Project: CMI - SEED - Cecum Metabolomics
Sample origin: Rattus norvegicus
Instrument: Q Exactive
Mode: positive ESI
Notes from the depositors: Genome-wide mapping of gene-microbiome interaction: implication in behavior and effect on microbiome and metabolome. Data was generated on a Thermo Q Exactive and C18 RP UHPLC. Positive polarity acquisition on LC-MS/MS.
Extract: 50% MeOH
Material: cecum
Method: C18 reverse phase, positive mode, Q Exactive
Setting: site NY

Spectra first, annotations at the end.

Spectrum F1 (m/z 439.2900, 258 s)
Dominant (above 20% of base peak):
59.050 [C3H7O+] 131.070 [C6H11O3+]
Intermediate (5-20%):
60.084 103.075 [C5H11O2+]
Spectrum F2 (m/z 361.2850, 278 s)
Dominant (above 20% of base peak):
67.055 [C5H7+] 72.081 [C4H10N+] 81.070 [C6H9+] 147.080 245.189 344.258 [C22H34NO2+ (loss of NH3)] 361.284 [C22H37N2O2+ (precursor)]
Intermediate (5-20%):
69.070 [C5H9+] 95.086 [C7H11+] 109.101 [C8H13+] 163.075 175.075 189.127 [C13H17O+] 227.179 273.184 [C18H25O2+ (loss of C4H12N2)] 290.211 [C18H28NO2+ (loss of C4H9N)] 330.235 345.261
Spectrum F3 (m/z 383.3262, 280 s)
Dominant (above 20% of base peak):
72.081 [C4H10N+] 348.288 [C22H38NO2+ (loss of H2O + NH3)] 365.316 [C22H41N2O2+ (loss of H2O)]
Intermediate (5-20%):
67.054 [C5H7+] 70.065 [C4H8N+] 81.070 [C6H9+] 95.085 [C7H11+] 109.101 [C8H13+] 330.279 [C22H36NO+ (loss of 2 H2O + NH3)] 361.142 366.318
Minor (below 5%):
93.070 [C7H9+] 105.070 [C8H9+] 119.085 [C9H11+]
Spectrum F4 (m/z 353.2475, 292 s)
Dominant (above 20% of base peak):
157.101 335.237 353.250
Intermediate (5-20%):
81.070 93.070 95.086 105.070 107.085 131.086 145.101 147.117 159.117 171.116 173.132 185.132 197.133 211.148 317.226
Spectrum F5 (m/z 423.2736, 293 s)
Dominant (above 20% of base peak):
93.070 [C7H9+] 95.085 [C7H11+] 105.070 [C8H9+] 341.246 [C23H33O2+ (loss of CH6O4)] 351.231 [C24H31O2+ (loss of H8O4)] 405.263 [C24H37O5+ (loss of H2O)]
Intermediate (5-20%):
81.070 [C6H9+] 107.085 [C8H11+] 109.101 [C8H13+] 119.085 [C9H11+] 121.101 [C9H13+] 133.101 [C10H13+] 135.117 [C10H15+] 145.101 [C11H13+] 147.116 [C11H15+] 159.117 [C12H15+] 199.148 [C15H19+] 405.310
Spectrum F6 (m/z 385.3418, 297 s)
Dominant (above 20% of base peak):
72.081 [C4H10N+] 350.305 [C22H40NO2+ (loss of H2O + NH3)] 367.331 [C22H43N2O2+ (loss of H2O)] 385.342 [C22H45N2O3+ (precursor)]
Intermediate (5-20%):
95.086 [C7H11+] 107.085 [C8H11+] 109.101 [C8H13+] 121.102 [C9H13+] 135.117 [C10H15+] 145.101 [C11H13+] 149.096 [C10H13O+] 157.102 159.117 [C12H15+] 221.154 351.309 367.226 367.265 368.333
Spectrum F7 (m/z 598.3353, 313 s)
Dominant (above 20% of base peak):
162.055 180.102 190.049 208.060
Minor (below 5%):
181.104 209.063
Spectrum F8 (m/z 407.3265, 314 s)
Dominant (above 20% of base peak):
72.081 [C4H10N+] 114.091 [C6H12NO+] 131.118 [C6H15N2O+]
Intermediate (5-20%):
81.070 [C6H9+] 95.085 [C7H11+] 115.086 [C5H11N2O+] 119.086 [C9H11+] 133.101 [C10H13+] 157.097 [C7H13N2O2+] 231.211 [C17H27+] 259.205 [C18H27O+] 348.290 [C22H38NO2+ (loss of C2H5NO)] 365.316 [C22H41N2O2+ (loss of C2H2O)] 407.329 [C24H43N2O3+ (precursor)]
Minor (below 5%):
93.070 [C7H9+] 121.101 [C9H13+] 197.132 [C15H17+] 389.318 [C24H41N2O2+ (loss of H2O)]
Spectrum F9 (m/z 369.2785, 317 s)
Dominant (above 20% of base peak):
159.117 [C12H15+] 369.279 [C25H37O2+ (precursor)]
Intermediate (5-20%):
81.070 [C6H9+] 93.069 [C7H9+] 95.085 [C7H11+] 105.070 [C8H9+] 107.085 [C8H11+] 115.075 [C6H11O2+] 119.085 [C9H11+] 131.086 [C10H11+] 147.116 [C11H15+] 161.133 [C12H17+] 185.132 [C14H17+] 199.148 [C15H19+] 213.163 [C16H21+] 223.147 276.099 361.936
Spectrum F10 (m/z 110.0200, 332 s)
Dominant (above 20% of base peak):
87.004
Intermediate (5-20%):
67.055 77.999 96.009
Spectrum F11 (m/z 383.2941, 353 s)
Dominant (above 20% of base peak):
81.070 [C6H9+] 105.070 [C8H9+] 133.101 [C10H13+] 145.101 [C11H13+] 147.117 [C11H15+] 159.117 [C12H15+] 161.132 [C12H17+] 173.132 [C13H17+] 199.148 [C15H19+] 213.163 [C16H21+] 383.294 [C26H39O2+ (precursor)]
Intermediate (5-20%):
95.086 [C7H11+] 101.060 [C5H9O2+] 121.101 [C9H13+] 129.091 [C7H13O2+] 131.085 [C10H11+] 175.149 [C13H19+] 337.253 [C24H33O+ (loss of C2H6O)]
Spectrum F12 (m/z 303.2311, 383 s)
Dominant (above 20% of base peak):
81.070 [C6H9+] 95.085 [C7H11+] 101.060 [C5H9O2+] 107.085 [C8H11+] 121.101 [C9H13+] 133.101 [C10H13+] 135.117 [C10H15+] 147.117 [C11H15+] 161.133 [C12H17+] 215.179 [C16H23+ (loss of C4H8O2)] 239.179 [C18H23+ (loss of C2H8O2)] 257.190 [C18H25O+ (loss of C2H6O)] 262.253 303.231 [C20H31O2+ (precursor)]
Intermediate (5-20%):
91.054 [C7H7+] 119.086 [C9H11+] 129.091 [C7H13O2+] 159.117 [C12H15+]
Spectrum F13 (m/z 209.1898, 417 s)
Dominant (above 20% of base peak):
55.055 [C4H7+] 67.054 [C5H7+] 69.070 [C5H9+] 81.070 [C6H9+] 83.085 [C6H11+] 93.070 [C7H9+] 95.085 [C7H11+] 97.065 [C6H9O+] 97.101 [C7H13+] 107.085 [C8H11+] 109.101 [C8H13+] 121.101 [C9H13+ (loss of C5H12O)] 135.117 [C10H15+ (loss of C4H10O)] 149.133 [C11H17+ (loss of C3H8O)] 191.179 [C14H23+ (loss of H2O)] 209.190 [C14H25O+ (precursor)]
Intermediate (5-20%):
111.080 [C7H11O+ (loss of C7H14)] 111.117 [C8H15+ (loss of C6H10O)]
Spectrum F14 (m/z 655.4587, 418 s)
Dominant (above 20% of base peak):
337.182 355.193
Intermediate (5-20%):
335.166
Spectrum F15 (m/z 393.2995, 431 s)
Dominant (above 20% of base peak):
123.044 [C7H7O2+] 375.288 [C24H39O3+ (loss of H2O)]
Intermediate (5-20%):
353.176 371.188
Spectrum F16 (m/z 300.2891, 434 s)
Dominant (above 20% of base peak):
62.060 [C2H8NO+]
Intermediate (5-20%):
57.070 [C4H9+] 283.262 300.288 [C18H38NO2+ (precursor)]
Spectrum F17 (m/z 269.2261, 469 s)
Dominant (above 20% of base peak):
171.117 [C13H15+ (loss of C7H14)] 269.226 [C20H29+ (precursor)]
Intermediate (5-20%):
57.070 [C4H9+] 71.086 [C5H11+] 82.926 129.069 [C10H9+] 131.085 [C10H11+] 132.975 157.101 [C12H13+] 158.154 159.117 [C12H15+] 185.132 [C14H17+ (loss of C6H12)] 187.149 [C14H19+ (loss of C6H10)] 199.147
Minor (below 5%):
52.062

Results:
F1 (439.2900): Likely formula C21H42O9 ([M+H]+, ion C21H43O9+). Confidence 0.98.
Possible structures for C21H42O9 [M+H]+ (probability): CC(O)COC(C)COC(C)COC(C)COC(C)COC(C)COC(C)C(=O)O (in silico) 0.17; CC(O)COC(C)COC(C)COC(C)COC(C)COC(C)COCCC(=O)O 0.08; other 0.75
F2 (361.2850): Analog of putrescine-C11:0 (CCCCCCCCCCC(=O)NCCCCN); mass difference +104.0262, +C7H4O. Ion C22H37N2O2+, neutral C22H36N2O2. Treat the relationship as a lead only.
F3 (383.3262): Likely formula C22H42N2O3 ([M+H]+, ion C22H43N2O3+).
F4 (353.2475): No confident match or formula.
F5 (423.2736): Likely formula C24H38O6 ([M+H]+, ion C24H39O6+).
F6 (385.3418): Likely formula C22H44N2O3 ([M+H]+, ion C22H45N2O3+).
F7 (598.3353): No confident match or formula.
F8 (407.3265): Composition C24H43N2O3+; not identified further. Confidence 0.94.
F9 (369.2785): Composition C25H37O2+; not identified further. Confidence 1.00.
F10 (110.0200): Unassigned.
F11 (383.2941): Composition C26H39O2+; not identified further. Confidence 0.99.
F12 (303.2311): Composition C20H31O2+; not identified further. Confidence 0.99.
F13 (209.1898): Composition C14H25O+; not identified further. Likely class: Fatty Acyls. Confidence 1.00.
F14 (655.4587): Unassigned.
F15 (393.2995): Likely formula C24H40O4 ([M+H]+, ion C24H41O4+).
Possible structures for C24H40O4 [M+H]+ (probability): O=C(O)CCCCCCCCCCCCCCCCCc1cc(O)cc(O)c1 (in silico) 0.07; Dihydromerulinic acid A, CCCCCCCCCCCCCCCCCc1cc(O)cc(O)c1C(=O)O 0.06; 18-(2,6-dihydroxyphenyl)octadecanoic acid, O=C(O)CCCCCCCCCCCCCCCCCc1c(O)cccc1O 0.03; other 0.84
F16 (300.2891): [M+H]+ of Palmitoylethanolamide (C18H37NO2); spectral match. CCCCCCCCCCCCCCCC(=O)NCCO Chain isomers are possible.
F17 (269.2261): Composition C20H29+; not identified further.
